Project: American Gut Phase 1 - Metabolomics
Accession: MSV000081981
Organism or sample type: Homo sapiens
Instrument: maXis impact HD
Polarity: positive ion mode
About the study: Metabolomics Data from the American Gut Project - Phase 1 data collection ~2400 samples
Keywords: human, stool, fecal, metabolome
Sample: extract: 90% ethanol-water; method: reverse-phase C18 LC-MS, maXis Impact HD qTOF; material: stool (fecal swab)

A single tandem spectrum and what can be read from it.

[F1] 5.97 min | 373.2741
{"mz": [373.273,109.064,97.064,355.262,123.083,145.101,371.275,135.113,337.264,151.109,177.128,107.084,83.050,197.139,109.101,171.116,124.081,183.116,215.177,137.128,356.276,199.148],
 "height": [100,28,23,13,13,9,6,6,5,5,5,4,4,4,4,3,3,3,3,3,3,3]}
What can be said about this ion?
The ion is C24H37O3+. Likely class: Steroids and steroid derivatives.
Annotated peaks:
  m/z 83.050 C5H7O+
  m/z 97.064 C6H9O+
  m/z 109.064 C7H9O+
  m/z 109.101 C8H13+
  m/z 145.101 C11H13+
  m/z 171.116 C13H15+
  m/z 177.128 C12H17O+
  m/z 183.116 C14H15+
  m/z 199.148 C15H19+
  m/z 355.262 C24H35O2+
  m/z 373.273 precursor
Possible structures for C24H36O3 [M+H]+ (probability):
  CC(=O)OCC(C)C1CCC2C3CCC4=CC(=O)CCC4(C)C3CCC12C (0.12)
  CC(C)OCC(=O)C1CCC2C3CCC4=CC(=O)CCC4(C)C3CCC12C (0.05)
  COC(=O)CC(C)C1CCC2C3CCC4=CC(=O)CCC4(C)C3CCC12C (0.04)
  CC(C)C(=O)OC1(C)CCC2C3CCC4=CC(=O)CCC4(C)C3CCC21C (0.04)
  Testosterone valerate, CCCCC(=O)OC1CCC2C3CCC4=CC(=O)CCC4(C)C3CCC12C (0.03)
  not listed (0.72)
